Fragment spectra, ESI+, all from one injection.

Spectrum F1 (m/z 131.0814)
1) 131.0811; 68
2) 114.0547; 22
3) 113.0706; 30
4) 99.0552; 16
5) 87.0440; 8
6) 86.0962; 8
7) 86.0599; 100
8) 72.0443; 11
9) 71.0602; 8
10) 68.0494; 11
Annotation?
Ion formula C5H11N2O2+; adduct and structure open. Likely class: Carboxylic acids and derivatives. (p = 0.99). It comes off at 20 s.
Assigned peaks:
  131.0811: precursor
  114.0547: C5H8NO2+ loss of NH3
  113.0706: C5H9N2O+ loss of H2O
  99.0552: C4H7N2O+ loss of CH4O
  87.0440: C4H7O2+ loss of CH4N2
  86.0599: C4H8NO+ loss of CH3NO
  72.0443: C3H6NO+ loss of C2H5NO
  71.0602: C3H7N2+ loss of C2H4O2
  68.0494: C4H6N+ loss of CH5NO2

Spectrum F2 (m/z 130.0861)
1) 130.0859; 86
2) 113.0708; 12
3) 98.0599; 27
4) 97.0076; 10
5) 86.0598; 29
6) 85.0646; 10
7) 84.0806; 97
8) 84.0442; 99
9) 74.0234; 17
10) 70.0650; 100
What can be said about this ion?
Ion formula C6H12NO2+; adduct and structure open. (p = 1.00). It comes off at 20 s.
Assigned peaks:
  130.0859: precursor
  98.0599: C5H8NO+ loss of CH4O
  86.0598: C4H8NO+ loss of C2H4O
  85.0646: C5H9O+ loss of CH3NO
  84.0806: C5H10N+ loss of CH2O2
  84.0442: C4H6NO+ loss of C2H6O
  74.0234: C2H4NO2+ loss of C4H8
  70.0650: C4H8N+ loss of C2H4O2

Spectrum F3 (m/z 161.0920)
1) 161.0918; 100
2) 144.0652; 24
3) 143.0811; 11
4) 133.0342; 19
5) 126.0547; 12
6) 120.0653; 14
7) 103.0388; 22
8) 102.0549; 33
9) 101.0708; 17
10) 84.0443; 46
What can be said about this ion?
Ion formula C6H13N2O3+; adduct and structure open. (p = 0.99). It comes off at 21 s.
Assigned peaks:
  161.0918: precursor
  144.0652: C6H10NO3+ loss of NH3
  143.0811: C6H11N2O2+ loss of H2O
  126.0547: C6H8NO2+ loss of H2O + NH3
  120.0653: C4H10NO3+ loss of C2H3N
  103.0388: C4H7O3+ loss of C2H6N2
  102.0549: C4H8NO2+ loss of C2H5NO
  101.0708: C4H9N2O+ loss of C2H4O2
  84.0443: C4H6NO+ loss of C2H7NO2

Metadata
Source given for the study: community of bacterial strains
Instrument: Q Exactive Plus
Study design: Bacterial strains were isolated from the Neptune's Cup sponge Cliona patera, grown in marine broth and extracted with ethyl acetate. Extracts of quorum sensing inhibitory strains were profiled by LC-MS/MS molecular networking to compare their chemistry.
Sample: medium: marine broth; method: Q Exactive Plus, C18, positive mode; material: bacterial culture ethyl acetate extract; extract: ethyl acetate; setting: sponge inner cup
Title: 18 Bacterial Strains Cliona Patera 03092020
Tags: bacteria, marine, cliona patera
